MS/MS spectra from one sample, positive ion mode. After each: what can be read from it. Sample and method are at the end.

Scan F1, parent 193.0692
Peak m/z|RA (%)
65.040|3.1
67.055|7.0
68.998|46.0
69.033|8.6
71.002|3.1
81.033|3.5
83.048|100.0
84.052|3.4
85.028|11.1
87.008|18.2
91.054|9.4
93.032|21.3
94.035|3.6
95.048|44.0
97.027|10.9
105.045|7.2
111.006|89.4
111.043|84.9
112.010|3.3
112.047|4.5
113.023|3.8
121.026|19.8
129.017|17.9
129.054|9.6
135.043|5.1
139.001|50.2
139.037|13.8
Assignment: C7H13O6+; most likely C7H12O6 as [M+H]+. No structure assigned. Estimated probability 0.89. It comes off at 18 s.
Peaks: m/z 67.055 C5H7+; m/z 68.998 C3HO2+; m/z 69.033 C4H5O+; m/z 83.048 C5H7O+; m/z 85.028 C4H5O2+; m/z 87.008 C3H3O3+; m/z 93.032 C6H5O+; m/z 95.048 C6H7O+ loss of CH6O5; m/z 97.027 C5H5O2+ loss of C2H8O4; m/z 111.006 C5H3O3+ loss of C2H10O3; m/z 111.043 C6H7O2+ loss of CH6O4; m/z 121.026 C7H5O2+ loss of H8O4; m/z 129.017 C5H5O4+ loss of C2H8O2; m/z 129.054 C6H9O3+ loss of CH2O2 + H2O; m/z 139.037 C7H7O3+ loss of 3 H2O
Chance of each structure for C7H12O6 [M+H]+: 16% Quinic acid, O=C(O)C1(O)CC(O)C(O)C(O)C1; 3% 3-hydroxy-3-(2-hydroxyethyl)pentanedioic acid, O=C(O)CC(O)(CCO)CC(=O)O; 81% none of these

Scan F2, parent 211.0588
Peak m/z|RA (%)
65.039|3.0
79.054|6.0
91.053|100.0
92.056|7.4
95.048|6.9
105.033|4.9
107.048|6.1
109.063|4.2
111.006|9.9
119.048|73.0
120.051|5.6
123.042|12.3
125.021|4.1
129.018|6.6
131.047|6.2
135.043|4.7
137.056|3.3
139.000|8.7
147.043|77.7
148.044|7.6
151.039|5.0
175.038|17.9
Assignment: Composition C10H11O5+; not identified further. Estimated probability 1.00. It comes off at 21 s.
Peaks: m/z 79.054 C6H7+; m/z 91.053 C7H7+; m/z 95.048 C6H7O+; m/z 105.033 C7H5O+; m/z 107.048 C7H7O+; m/z 109.063 C7H9O+; m/z 111.006 C5H3O3+; m/z 119.048 C8H7O+ loss of C2H4O4; m/z 123.042 C7H7O2+ loss of C3H4O3; m/z 125.021 C6H5O3+ loss of C4H6O2; m/z 129.018 C5H5O4+ loss of C5H6O; m/z 131.047 C9H7O+ loss of CH4O4; m/z 135.043 C8H7O2+ loss of C2H4O3; m/z 147.043 C9H7O2+ loss of CH2O2 + H2O; m/z 151.039 C8H7O3+ loss of C2H4O2; m/z 175.038 C10H7O3+ loss of 2 H2O

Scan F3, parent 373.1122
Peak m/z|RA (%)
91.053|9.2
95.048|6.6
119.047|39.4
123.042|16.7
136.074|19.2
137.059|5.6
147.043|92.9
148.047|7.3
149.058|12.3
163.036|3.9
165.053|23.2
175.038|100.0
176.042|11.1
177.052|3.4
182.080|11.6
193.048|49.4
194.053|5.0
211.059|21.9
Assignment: C16H21O10+; most likely C16H20O10 as [M+H]+. No structure assigned. Estimated probability 0.94. It comes off at 21 s.
Peaks: m/z 91.053 C7H7+; m/z 95.048 C6H7O+; m/z 119.047 C8H7O+; m/z 123.042 C7H7O2+; m/z 137.059 C8H9O2+; m/z 147.043 C9H7O2+; m/z 149.058 C9H9O2+; m/z 165.053 C9H9O3+; m/z 175.038 C10H7O3+; m/z 193.048 C10H9O4+; m/z 211.059 C10H11O5+

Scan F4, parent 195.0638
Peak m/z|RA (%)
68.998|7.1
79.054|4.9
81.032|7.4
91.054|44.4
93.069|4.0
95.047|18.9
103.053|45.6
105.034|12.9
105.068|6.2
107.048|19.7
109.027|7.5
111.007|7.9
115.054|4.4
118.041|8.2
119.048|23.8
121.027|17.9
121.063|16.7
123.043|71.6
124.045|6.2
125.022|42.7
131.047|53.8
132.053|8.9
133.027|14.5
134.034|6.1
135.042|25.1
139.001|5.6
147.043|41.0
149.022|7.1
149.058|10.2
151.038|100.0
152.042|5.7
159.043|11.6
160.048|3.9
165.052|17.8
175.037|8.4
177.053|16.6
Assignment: Composition C10H11O4+; not identified further. Estimated probability 0.99. It comes off at 22 s.
Peaks: m/z 68.998 C3HO2+; m/z 79.054 C6H7+; m/z 81.032 C5H5O+; m/z 91.054 C7H7+; m/z 93.069 C7H9+; m/z 95.047 C6H7O+; m/z 103.053 C8H7+ loss of C2H4O4; m/z 105.034 C7H5O+ loss of C3H6O3; m/z 105.068 C8H9+ loss of C2H2O4; m/z 107.048 C7H7O+ loss of C3H4O3; m/z 109.027 C6H5O2+ loss of C4H6O2; m/z 111.007 C5H3O3+ loss of C5H8O; m/z 115.054 C9H7+ loss of CH4O4; m/z 119.048 C8H7O+ loss of C2H4O3; m/z 121.027 C7H5O2+ loss of C3H6O2; m/z 121.063 C8H9O+ loss of C2H2O3; m/z 123.043 C7H7O2+ loss of C3H4O2; m/z 125.022 C6H5O3+ loss of C4H6O; m/z 131.047 C9H7O+ loss of CH2O2 + H2O; m/z 133.027 C8H5O2+ loss of C2H6O2; m/z 135.042 C8H7O2+ loss of C2H4O2; m/z 147.043 C9H7O2+ loss of CH4O2; m/z 149.022 C8H5O3+ loss of C2H6O; m/z 149.058 C9H9O2+ loss of CH2O2; m/z 151.038 C8H7O3+ loss of C2H4O; m/z 159.043 C10H7O2+ loss of 2 H2O; m/z 165.052 C9H9O3+ loss of CH2O; m/z 177.053 C10H9O3+ loss of H2O

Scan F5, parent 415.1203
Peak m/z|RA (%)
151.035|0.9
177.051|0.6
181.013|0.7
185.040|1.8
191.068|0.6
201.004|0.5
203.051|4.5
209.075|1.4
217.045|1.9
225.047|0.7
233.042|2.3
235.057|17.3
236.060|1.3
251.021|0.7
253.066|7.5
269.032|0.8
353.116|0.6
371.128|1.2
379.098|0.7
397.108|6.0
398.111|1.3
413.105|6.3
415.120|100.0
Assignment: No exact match. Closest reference: Geniposidic acid, O=C(O)C1=COC(OC2OC(CO)C(O)C(O)C2O)C2C(CO)=CCC12 ([M+Na]+ 397.1105), shifted by +18.0106 (+H2O). That gives C16H24NaO11+. The scaffold is a hypothesis. It comes off at 23 s.
Peaks: m/z 185.040 C6H10NaO5+; m/z 209.075 C9H14NaO4+; m/z 217.045 C10H10NaO4+; m/z 235.057 C10H12NaO5+; m/z 253.066 C10H14NaO6+; m/z 353.116 C15H22NaO8+ loss of CH2O3; m/z 371.128 C15H24NaO9+ loss of CO2; m/z 397.108 C16H22NaO10+ loss of H2O; m/z 415.120 C16H24NaO11+ precursor

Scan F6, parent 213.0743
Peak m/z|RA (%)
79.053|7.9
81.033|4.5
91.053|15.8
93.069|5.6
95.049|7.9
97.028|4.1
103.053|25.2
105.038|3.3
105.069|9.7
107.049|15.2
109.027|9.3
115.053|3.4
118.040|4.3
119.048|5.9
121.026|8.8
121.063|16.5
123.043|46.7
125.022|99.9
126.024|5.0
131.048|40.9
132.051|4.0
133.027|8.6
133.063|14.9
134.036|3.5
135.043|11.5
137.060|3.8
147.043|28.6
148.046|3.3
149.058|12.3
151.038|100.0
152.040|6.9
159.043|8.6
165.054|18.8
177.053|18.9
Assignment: Composition C10H13O5+; not identified further. Estimated probability 0.99. It comes off at 23 s.
Peaks: m/z 79.053 C6H7+; m/z 81.033 C5H5O+; m/z 91.053 C7H7+; m/z 93.069 C7H9+; m/z 95.049 C6H7O+; m/z 97.028 C5H5O2+; m/z 103.053 C8H7+; m/z 105.069 C8H9+; m/z 107.049 C7H7O+; m/z 109.027 C6H5O2+; m/z 119.048 C8H7O+ loss of C2H6O4; m/z 121.026 C7H5O2+ loss of C3H8O3; m/z 121.063 C8H9O+ loss of C2H4O4; m/z 123.043 C7H7O2+ loss of C3H6O3; m/z 125.022 C6H5O3+ loss of C4H8O2; m/z 131.048 C9H7O+ loss of CH6O4; m/z 133.027 C8H5O2+ loss of C2H8O3; m/z 133.063 C9H9O+ loss of CH4O4; m/z 135.043 C8H7O2+ loss of C2H6O3; m/z 147.043 C9H7O2+ loss of CH6O3; m/z 149.058 C9H9O2+ loss of CH2O2 + H2O; m/z 151.038 C8H7O3+ loss of C2H6O2; m/z 159.043 C10H7O2+ loss of 3 H2O; m/z 165.054 C9H9O3+ loss of CH4O2; m/z 177.053 C10H9O3+ loss of 2 H2O

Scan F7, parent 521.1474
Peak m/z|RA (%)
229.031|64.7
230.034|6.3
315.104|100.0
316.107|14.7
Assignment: Not annotated. It comes off at 28 s.

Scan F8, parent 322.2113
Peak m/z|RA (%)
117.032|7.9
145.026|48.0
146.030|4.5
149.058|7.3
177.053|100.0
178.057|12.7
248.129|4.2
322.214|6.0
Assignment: C17H28N3O3+; most likely C17H27N3O3 as [M+H]+. No structure assigned. Likely class: Phenols. Estimated probability 1.00. It comes off at 57 s.
Peaks: m/z 117.032 C8H5O+; m/z 145.026 C9H5O2+; m/z 149.058 C9H9O2+; m/z 177.053 C10H9O3+
Chance of each structure for C17H27N3O3 [M+H]+: 30% COc1cc(C=CC(=O)NCCCCNCCCN)ccc1O; 7% COc1cc(C=CC(=O)NCCCNCCCCN)ccc1O (in silico); 63% none of these

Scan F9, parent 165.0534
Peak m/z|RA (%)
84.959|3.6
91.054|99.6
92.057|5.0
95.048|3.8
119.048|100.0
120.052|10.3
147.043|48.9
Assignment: Composition C9H9O3+; not identified further. Likely class: Cinnamic acids and derivatives. Estimated probability 1.00. It comes off at 134 s.
Peaks: m/z 91.054 C7H7+ loss of C2H2O3; m/z 119.048 C8H7O+ loss of CH2O2; m/z 147.043 C9H7O2+ loss of H2O

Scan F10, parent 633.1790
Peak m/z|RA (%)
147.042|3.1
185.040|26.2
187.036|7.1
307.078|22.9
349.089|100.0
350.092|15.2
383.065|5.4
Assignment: C28H34NaO15+; most likely C28H34O15 as [M+Na]+. No structure assigned. Estimated probability 0.91. It comes off at 136 s.
Peaks: m/z 185.040 C6H10NaO5+

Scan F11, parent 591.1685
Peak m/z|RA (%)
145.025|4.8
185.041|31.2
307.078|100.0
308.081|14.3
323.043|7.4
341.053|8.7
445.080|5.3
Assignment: Composition C26H32NaO14+; not identified further. Estimated probability 0.96. It comes off at 139 s.
Peaks: m/z 145.025 C7H6NaO2+; m/z 185.041 C6H10NaO5+

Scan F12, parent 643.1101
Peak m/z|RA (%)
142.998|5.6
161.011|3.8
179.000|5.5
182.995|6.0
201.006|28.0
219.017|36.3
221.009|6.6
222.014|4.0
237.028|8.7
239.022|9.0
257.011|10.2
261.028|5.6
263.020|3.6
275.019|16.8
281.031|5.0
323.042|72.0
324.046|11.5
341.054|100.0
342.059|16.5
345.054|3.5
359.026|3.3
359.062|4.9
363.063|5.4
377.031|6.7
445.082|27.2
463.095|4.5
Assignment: Not annotated. It comes off at 145 s.

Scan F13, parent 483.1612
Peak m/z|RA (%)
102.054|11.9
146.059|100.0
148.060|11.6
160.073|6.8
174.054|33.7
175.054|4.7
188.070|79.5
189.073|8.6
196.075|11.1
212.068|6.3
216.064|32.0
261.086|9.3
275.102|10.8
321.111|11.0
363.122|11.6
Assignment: C21H27N2O11+; most likely C21H26N2O11 as [M+H]+. No structure assigned. Estimated probability 0.98. It comes off at 152 s.
Peaks: m/z 102.054 C4H8NO2+; m/z 146.059 C9H8NO+; m/z 148.060 C5H10NO4+; m/z 160.073 C10H10NO+; m/z 174.054 C10H8NO2+; m/z 188.070 C11H10NO2+; m/z 196.075 C13H10NO+; m/z 212.068 C13H10NO2+; m/z 216.064 C12H10NO3+; m/z 363.122 C15H23O10+

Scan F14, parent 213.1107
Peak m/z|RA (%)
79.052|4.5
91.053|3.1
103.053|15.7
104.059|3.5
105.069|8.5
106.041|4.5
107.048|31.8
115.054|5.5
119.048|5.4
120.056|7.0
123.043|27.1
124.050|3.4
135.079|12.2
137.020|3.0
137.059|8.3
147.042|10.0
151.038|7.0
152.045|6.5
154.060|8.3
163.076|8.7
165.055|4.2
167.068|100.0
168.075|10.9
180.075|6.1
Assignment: C11H17O4+; most likely C11H16O4 as [M+H]+. No structure assigned. Likely class: Phenols. Estimated probability 0.99. It comes off at 175 s.
Peaks: m/z 79.052 C6H7+; m/z 103.053 C8H7+; m/z 105.069 C8H9+; m/z 107.048 C7H7O+; m/z 115.054 C9H7+ loss of C2H10O4; m/z 119.048 C8H7O+ loss of C3H10O3; m/z 123.043 C7H7O2+ loss of C4H10O2; m/z 135.079 C9H11O+ loss of C2H6O3; m/z 137.059 C8H9O2+ loss of C3H8O2; m/z 147.042 C9H7O2+ loss of C2H10O2; m/z 151.038 C8H7O3+ loss of C3H10O; m/z 167.068 C9H11O3+ loss of C2H6O

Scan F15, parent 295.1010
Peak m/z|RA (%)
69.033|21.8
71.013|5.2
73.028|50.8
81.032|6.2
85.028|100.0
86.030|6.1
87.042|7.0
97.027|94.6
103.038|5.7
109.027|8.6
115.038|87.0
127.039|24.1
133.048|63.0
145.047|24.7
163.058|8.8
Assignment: Composition C11H19O9+; not identified further. Estimated probability 1.00. It comes off at 183 s.
Peaks: m/z 69.033 C4H5O+; m/z 71.013 C3H3O2+; m/z 73.028 C3H5O2+; m/z 81.032 C5H5O+; m/z 85.028 C4H5O2+; m/z 87.042 C4H7O2+; m/z 97.027 C5H5O2+; m/z 103.038 C4H7O3+; m/z 109.027 C6H5O2+; m/z 115.038 C5H7O3+; m/z 127.039 C6H7O3+; m/z 133.048 C5H9O4+; m/z 145.047 C6H9O4+; m/z 163.058 C6H11O5+

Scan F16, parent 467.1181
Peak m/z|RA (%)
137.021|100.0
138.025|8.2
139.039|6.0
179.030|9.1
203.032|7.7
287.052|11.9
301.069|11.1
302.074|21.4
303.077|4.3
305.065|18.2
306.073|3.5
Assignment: C21H23O12+; most likely C21H22O12 as [M+H]+. No structure assigned. Estimated probability 0.95. It comes off at 185 s.
Peaks: m/z 137.021 C7H5O3+; m/z 139.039 C7H7O3+; m/z 203.032 C11H7O4+; m/z 287.052 C15H11O6+; m/z 301.069 C16H13O6+; m/z 305.065 C15H13O7+

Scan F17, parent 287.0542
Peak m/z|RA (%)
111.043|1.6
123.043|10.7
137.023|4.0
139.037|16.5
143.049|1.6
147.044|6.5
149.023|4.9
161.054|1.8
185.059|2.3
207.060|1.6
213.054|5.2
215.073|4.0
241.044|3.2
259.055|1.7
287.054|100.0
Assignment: Composition C15H11O6+; not identified further. Likely class: Flavonoids. Estimated probability 1.00. It comes off at 188 s.
Peaks: m/z 123.043 C7H7O2+; m/z 137.023 C7H5O3+; m/z 139.037 C7H7O3+; m/z 143.049 C10H7O+; m/z 147.044 C9H7O2+; m/z 149.023 C8H5O3+; m/z 185.059 C12H9O2+; m/z 213.054 C13H9O3+ loss of C2H2O3; m/z 259.055 C14H11O5+ loss of CO; m/z 287.054 C15H11O6+ precursor

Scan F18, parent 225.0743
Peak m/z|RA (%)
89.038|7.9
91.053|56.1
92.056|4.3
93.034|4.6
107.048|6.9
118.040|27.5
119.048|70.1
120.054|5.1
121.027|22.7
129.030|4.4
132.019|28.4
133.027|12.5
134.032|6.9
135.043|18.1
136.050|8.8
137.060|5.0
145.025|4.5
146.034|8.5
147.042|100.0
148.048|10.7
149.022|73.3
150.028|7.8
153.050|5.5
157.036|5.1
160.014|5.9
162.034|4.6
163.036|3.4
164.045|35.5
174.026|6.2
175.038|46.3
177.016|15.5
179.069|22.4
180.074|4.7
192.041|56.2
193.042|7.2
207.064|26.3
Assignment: Formula C11H12O5, ion [M+H]+. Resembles Sinapic acid (COc1cc(C=CC(=O)O)cc(OC)c1O) but not peak for peak; possibly an isomer. (Phenylpropanoids and polyketides / Cinnamic acids and derivatives). It comes off at 190 s.
Peaks: m/z 89.038 C7H5+; m/z 91.053 C7H7+; m/z 93.034 C6H5O+; m/z 107.048 C7H7O+; m/z 119.048 C8H7O+; m/z 121.027 C7H5O2+; m/z 135.043 C8H7O2+ loss of C3H6O3; m/z 145.025 C9H5O2+ loss of C2H8O3; m/z 147.042 C9H7O2+ loss of C2H6O3; m/z 149.022 C8H5O3+ loss of C3H8O2; m/z 163.036 C9H7O3+ loss of C2H6O2; m/z 175.038 C10H7O3+ loss of CH6O2; m/z 177.016 C9H5O4+ loss of C2H8O; m/z 179.069 C10H11O3+ loss of CH2O2; m/z 207.064 C11H11O4+ loss of H2O

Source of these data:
Source given for the study: food metagenome
Mass spectrometer: maXis
Material: food
Extract: ethanol-water
Method: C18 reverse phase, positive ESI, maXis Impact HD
Study: GFOP - Food - Plate1-26;28
Tags: Food, Global FoodOmics, GFOP, Beverage
Accession: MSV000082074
